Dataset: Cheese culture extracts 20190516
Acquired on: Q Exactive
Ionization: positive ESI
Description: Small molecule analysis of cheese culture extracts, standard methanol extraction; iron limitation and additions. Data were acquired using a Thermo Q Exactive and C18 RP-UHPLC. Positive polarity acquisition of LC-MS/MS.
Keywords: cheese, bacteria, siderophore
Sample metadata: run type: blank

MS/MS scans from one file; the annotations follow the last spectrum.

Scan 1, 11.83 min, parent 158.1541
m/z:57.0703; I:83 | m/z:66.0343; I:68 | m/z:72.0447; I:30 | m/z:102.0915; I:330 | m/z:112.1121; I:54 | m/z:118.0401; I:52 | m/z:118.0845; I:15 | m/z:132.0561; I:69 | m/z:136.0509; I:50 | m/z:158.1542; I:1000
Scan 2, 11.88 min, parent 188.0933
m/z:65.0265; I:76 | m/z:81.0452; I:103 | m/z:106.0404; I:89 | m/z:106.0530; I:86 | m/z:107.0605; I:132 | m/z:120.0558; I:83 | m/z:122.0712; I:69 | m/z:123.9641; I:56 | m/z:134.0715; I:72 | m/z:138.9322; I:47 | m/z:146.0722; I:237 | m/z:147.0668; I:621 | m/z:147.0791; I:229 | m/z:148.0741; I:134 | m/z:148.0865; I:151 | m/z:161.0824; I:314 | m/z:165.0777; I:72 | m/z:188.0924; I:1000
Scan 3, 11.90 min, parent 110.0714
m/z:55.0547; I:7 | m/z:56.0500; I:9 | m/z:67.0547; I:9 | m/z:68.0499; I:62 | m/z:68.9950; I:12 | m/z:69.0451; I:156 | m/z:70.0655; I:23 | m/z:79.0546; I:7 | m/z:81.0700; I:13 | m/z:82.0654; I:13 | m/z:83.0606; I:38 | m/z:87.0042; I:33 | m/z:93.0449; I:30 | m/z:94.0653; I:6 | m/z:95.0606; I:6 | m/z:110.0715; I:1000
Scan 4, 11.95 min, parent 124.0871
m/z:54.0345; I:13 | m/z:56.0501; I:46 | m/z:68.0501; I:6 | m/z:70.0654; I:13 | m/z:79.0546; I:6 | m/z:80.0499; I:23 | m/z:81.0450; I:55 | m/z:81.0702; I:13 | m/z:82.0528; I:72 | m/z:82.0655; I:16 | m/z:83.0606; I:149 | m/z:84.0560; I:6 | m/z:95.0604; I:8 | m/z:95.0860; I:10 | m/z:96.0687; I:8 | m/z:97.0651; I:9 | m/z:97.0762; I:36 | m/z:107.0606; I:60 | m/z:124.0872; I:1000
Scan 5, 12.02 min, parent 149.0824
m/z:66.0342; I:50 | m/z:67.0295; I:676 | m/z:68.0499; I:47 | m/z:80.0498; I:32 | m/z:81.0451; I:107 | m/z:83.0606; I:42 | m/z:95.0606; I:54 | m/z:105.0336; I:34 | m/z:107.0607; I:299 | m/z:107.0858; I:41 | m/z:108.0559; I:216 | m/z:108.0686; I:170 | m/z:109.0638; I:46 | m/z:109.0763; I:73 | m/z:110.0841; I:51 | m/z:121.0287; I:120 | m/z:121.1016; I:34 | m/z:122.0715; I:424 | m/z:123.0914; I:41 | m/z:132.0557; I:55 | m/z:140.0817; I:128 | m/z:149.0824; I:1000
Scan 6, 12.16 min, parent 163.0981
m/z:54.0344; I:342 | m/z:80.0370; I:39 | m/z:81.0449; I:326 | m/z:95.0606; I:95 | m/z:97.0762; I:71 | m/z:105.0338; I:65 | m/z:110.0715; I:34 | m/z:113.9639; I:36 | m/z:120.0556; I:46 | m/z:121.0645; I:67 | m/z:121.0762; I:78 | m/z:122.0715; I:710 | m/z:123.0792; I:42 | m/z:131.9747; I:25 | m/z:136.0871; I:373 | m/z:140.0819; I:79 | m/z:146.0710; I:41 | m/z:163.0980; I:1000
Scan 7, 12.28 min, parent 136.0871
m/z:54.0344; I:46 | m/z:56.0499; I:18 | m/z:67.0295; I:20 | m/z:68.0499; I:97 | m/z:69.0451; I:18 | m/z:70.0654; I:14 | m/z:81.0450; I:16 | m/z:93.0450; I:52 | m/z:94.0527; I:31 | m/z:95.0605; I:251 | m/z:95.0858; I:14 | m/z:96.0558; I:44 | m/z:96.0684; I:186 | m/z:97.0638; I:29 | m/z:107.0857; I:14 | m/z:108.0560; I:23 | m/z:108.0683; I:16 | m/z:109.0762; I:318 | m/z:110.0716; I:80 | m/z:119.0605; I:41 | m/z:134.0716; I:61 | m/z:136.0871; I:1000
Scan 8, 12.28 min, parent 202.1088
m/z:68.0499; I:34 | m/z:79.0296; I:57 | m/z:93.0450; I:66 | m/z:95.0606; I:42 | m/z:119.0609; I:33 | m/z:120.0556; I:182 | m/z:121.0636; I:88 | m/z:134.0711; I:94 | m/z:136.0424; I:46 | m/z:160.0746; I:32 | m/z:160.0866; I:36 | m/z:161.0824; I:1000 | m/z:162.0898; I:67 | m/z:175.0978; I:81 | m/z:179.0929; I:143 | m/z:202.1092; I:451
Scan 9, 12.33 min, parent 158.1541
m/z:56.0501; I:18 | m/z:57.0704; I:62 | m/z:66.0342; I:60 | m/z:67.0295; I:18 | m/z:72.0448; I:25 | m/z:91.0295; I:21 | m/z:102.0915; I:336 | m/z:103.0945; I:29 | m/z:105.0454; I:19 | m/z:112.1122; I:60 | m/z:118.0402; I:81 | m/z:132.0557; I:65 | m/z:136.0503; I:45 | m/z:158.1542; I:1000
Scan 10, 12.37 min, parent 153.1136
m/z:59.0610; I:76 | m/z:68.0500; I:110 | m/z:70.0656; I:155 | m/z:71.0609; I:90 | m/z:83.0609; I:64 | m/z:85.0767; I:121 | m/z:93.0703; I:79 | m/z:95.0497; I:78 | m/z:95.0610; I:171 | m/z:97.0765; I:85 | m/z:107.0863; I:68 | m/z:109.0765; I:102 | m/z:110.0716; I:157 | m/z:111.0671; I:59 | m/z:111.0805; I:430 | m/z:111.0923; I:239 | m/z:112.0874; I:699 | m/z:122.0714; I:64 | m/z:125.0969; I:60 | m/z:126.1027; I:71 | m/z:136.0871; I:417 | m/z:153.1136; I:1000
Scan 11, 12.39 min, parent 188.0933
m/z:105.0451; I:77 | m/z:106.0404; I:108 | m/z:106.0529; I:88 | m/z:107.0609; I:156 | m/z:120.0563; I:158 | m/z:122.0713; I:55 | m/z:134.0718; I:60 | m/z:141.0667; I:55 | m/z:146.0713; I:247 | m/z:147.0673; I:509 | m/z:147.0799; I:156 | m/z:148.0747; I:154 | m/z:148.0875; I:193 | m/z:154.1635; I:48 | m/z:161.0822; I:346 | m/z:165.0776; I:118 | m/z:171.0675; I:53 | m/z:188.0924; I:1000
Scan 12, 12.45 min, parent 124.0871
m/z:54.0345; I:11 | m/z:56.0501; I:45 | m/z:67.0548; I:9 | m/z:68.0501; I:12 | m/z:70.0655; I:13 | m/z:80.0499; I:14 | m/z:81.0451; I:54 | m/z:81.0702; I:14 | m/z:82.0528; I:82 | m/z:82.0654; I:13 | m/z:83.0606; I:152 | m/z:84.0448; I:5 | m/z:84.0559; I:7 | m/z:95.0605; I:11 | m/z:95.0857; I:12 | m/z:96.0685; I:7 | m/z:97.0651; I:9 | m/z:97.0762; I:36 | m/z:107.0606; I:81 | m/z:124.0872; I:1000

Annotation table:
1 (158.1541): Ion C9H20NO+, likely [M+H]+ of C9H19NO; structure open.
Structure candidates for C9H19NO [M+H]+, most likely first: N,N-dibutylformamide, CCCCN(C=O)CCCC, p=0.49; N-tert-butyl-2,2-dimethylpropanamide, CC(C)(C)NC(=O)C(C)(C)C, p=0.07; other, p=0.44
Fragment ions: 158.1542 C9H20NO+ (precursor); 112.1121 C7H14N+ loss of C2H6O; 102.0915 C5H12NO+ loss of C4H8; 72.0447 C3H6NO+ loss of C6H14; 57.0703 C4H9+ loss of C5H11NO
2 (188.0933): Ion formula C9H10N5+; adduct and structure open. Estimated probability 0.97.
Fragment ions: 188.0924 C9H10N5+ (precursor); 161.0824 C8H9N4+ loss of HCN; 148.0865 C8H10N3+ loss of CN2; 148.0741 C7H8N4+•; 147.0791 C8H9N3+•; 147.0668 C7H7N4+ loss of C2H3N; 146.0722 C8H8N3+ loss of CH2N2; 134.0715 C7H8N3+ loss of C2H2N2; 122.0712 C6H8N3+ loss of C3H2N2; 120.0558 C6H6N3+ loss of C3H4N2; 107.0605 C6H7N2+ loss of C3H3N3; 106.0530 C6H6N2+•; 106.0404 C5H4N3+ loss of C4H6N2; 81.0452 C4H5N2+ loss of C5H5N3; 65.0265 C4H3N+•
3 (110.0714): Ion formula C5H8N3+; adduct and structure open. Estimated probability 1.00.
Fragment ions: 110.0715 C5H8N3+ (precursor); 93.0449 C5H5N2+ loss of NH3; 83.0606 C4H7N2+ loss of HCN; 70.0655 C4H8N+ loss of CN2; 69.0451 C3H5N2+ loss of C2H3N; 68.0499 C4H6N+ loss of CH2N2; 56.0500 C3H6N+ loss of C2H2N2; 55.0547 C4H7+ loss of CHN3
4 (124.0871): Ion formula C6H10N3+; adduct and structure open.
Fragment ions: 124.0872 C6H10N3+ (precursor); 107.0606 C6H7N2+ loss of NH3; 97.0762 C5H9N2+ loss of HCN; 95.0604 C5H7N2+ loss of CH3N; 83.0606 C4H7N2+ loss of C2H3N; 82.0655 C5H8N+ loss of CH2N2; 81.0450 C4H5N2+ loss of C2H5N; 80.0499 C5H6N+ loss of CH4N2; 70.0654 C4H8N+ loss of C2H2N2; 56.0501 C3H6N+ loss of C3H4N2; 54.0345 C3H4N+ loss of C3H6N2
5 (149.0824): Ion formula C7H9N4+; adduct and structure open. Estimated probability 1.00.
Fragment ions: 149.0824 C7H9N4+ (precursor); 132.0557 C7H6N3+ loss of NH3; 122.0715 C6H8N3+ loss of HCN; 109.0763 C6H9N2+ loss of CN2; 108.0686 C6H8N2+•; 108.0559 C5H6N3+ loss of C2H3N; 107.0607 C6H7N2+ loss of CH2N2; 95.0606 C5H7N2+ loss of C2H2N2; 83.0606 C4H7N2+ loss of C3H2N2; 81.0451 C4H5N2+ loss of C3H4N2; 80.0498 C5H6N+ loss of C2H3N3; 68.0499 C4H6N+ loss of C3H3N3; 67.0295 C3H3N2+ loss of C4H6N2; 66.0342 C4H4N+ loss of C3H5N3
6 (163.0981): Ion formula C8H11N4+; adduct and structure open. Estimated probability 1.00.
Fragment ions: 163.0980 C8H11N4+ (precursor); 146.0710 C8H8N3+ loss of NH3; 136.0871 C7H10N3+ loss of HCN; 122.0715 C6H8N3+ loss of C2H3N; 121.0762 C7H9N2+ loss of CH2N2; 120.0556 C6H6N3+ loss of C2H5N; 110.0715 C5H8N3+ loss of C3H3N; 97.0762 C5H9N2+ loss of C3H2N2; 95.0606 C5H7N2+ loss of C3H4N2; 81.0449 C4H5N2+ loss of C4H6N2; 54.0344 C3H4N+ loss of C5H7N3
7 (136.0871): Ion formula C7H10N3+; adduct and structure open.
Fragment ions: 136.0871 C7H10N3+ (precursor); 119.0605 C7H7N2+ loss of NH3; 110.0716 C5H8N3+ loss of C2H2; 109.0762 C6H9N2+ loss of HCN; 108.0560 C5H6N3+ loss of C2H4; 96.0558 C4H6N3+ loss of C3H4; 95.0605 C5H7N2+ loss of C2H3N; 93.0450 C5H5N2+ loss of C2H5N; 81.0450 C4H5N2+ loss of C3H5N; 70.0654 C4H8N+ loss of C3H2N2; 69.0451 C3H5N2+ loss of C4H5N; 68.0499 C4H6N+ loss of C3H4N2; 67.0295 C3H3N2+ loss of C4H7N; 56.0499 C3H6N+ loss of C4H4N2; 54.0344 C3H4N+ loss of C4H6N2
8 (202.1088): Ion formula C10H12N5+; adduct and structure open. Estimated probability 0.99.
Fragment ions: 202.1092 C10H12N5+ (precursor); 175.0978 C9H11N4+ loss of HCN; 161.0824 C8H9N4+ loss of C2H3N; 134.0711 C7H8N3+ loss of C3H4N2; 120.0556 C6H6N3+ loss of C4H6N2; 95.0606 C5H7N2+ loss of C5H5N3; 93.0450 C5H5N2+ loss of C5H7N3; 79.0296 C4H3N2+ loss of C6H9N3
9 (158.1541): Ion C9H20NO+, likely [M+H]+ of C9H19NO; structure open. Estimated probability 0.91.
Structure candidates for C9H19NO [M+H]+, most likely first: N,N-dibutylformamide, CCCCN(C=O)CCCC, p=0.38; N-tert-butyl-2,2-dimethylpropanamide, CC(C)(C)NC(=O)C(C)(C)C, p=0.08; other, p=0.54
Fragment ions: 158.1542 C9H20NO+ (precursor); 112.1122 C7H14N+ loss of C2H6O; 102.0915 C5H12NO+ loss of C4H8; 72.0448 C3H6NO+ loss of C6H14; 57.0704 C4H9+ loss of C5H11NO; 56.0501 C3H6N+ loss of C6H14O
10 (153.1136): Ion formula C7H13N4+; adduct and structure open. Estimated probability 1.00.
Fragment ions: 153.1136 C7H13N4+ (precursor); 136.0871 C7H10N3+ loss of NH3; 126.1027 C6H12N3+ loss of HCN; 122.0714 C6H8N3+ loss of CH5N; 112.0874 C5H10N3+ loss of C2H3N; 111.0923 C6H11N2+ loss of CH2N2; 111.0671 C4H7N4+ loss of C3H6; 110.0716 C5H8N3+ loss of C2H5N; 109.0765 C6H9N2+ loss of CH4N2; 97.0765 C5H9N2+ loss of C2H4N2; 95.0610 C5H7N2+ loss of C2H6N2; 85.0767 C4H9N2+ loss of C3H4N2; 83.0609 C4H7N2+ loss of C3H6N2; 71.0609 C3H7N2+ loss of C4H6N2; 70.0656 C4H8N+ loss of C3H5N3; 68.0500 C4H6N+ loss of C3H7N3; 59.0610 C2H7N2+ loss of C5H6N2
11 (188.0933): Ion formula C9H10N5+; adduct and structure open.
Fragment ions: 188.0924 C9H10N5+ (precursor); 171.0675 C9H7N4+ loss of NH3; 161.0822 C8H9N4+ loss of HCN; 148.0875 C8H10N3+ loss of CN2; 148.0747 C7H8N4+•; 147.0799 C8H9N3+•; 147.0673 C7H7N4+ loss of C2H3N; 146.0713 C8H8N3+ loss of CH2N2; 134.0718 C7H8N3+ loss of C2H2N2; 122.0713 C6H8N3+ loss of C3H2N2; 120.0563 C6H6N3+ loss of C3H4N2; 107.0609 C6H7N2+ loss of C3H3N3; 106.0529 C6H6N2+•; 106.0404 C5H4N3+ loss of C4H6N2; 105.0451 C6H5N2+ loss of C3H5N3
12 (124.0871): Ion formula C6H10N3+; adduct and structure open.
Fragment ions: 124.0872 C6H10N3+ (precursor); 107.0606 C6H7N2+ loss of NH3; 97.0762 C5H9N2+ loss of HCN; 95.0605 C5H7N2+ loss of CH3N; 84.0559 C3H6N3+ loss of C3H4; 83.0606 C4H7N2+ loss of C2H3N; 82.0654 C5H8N+ loss of CH2N2; 81.0451 C4H5N2+ loss of C2H5N; 80.0499 C5H6N+ loss of CH4N2; 70.0655 C4H8N+ loss of C2H2N2; 68.0501 C4H6N+ loss of C2H4N2; 67.0548 C5H7+ loss of CH3N3; 56.0501 C3H6N+ loss of C3H4N2; 54.0345 C3H4N+ loss of C3H6N2
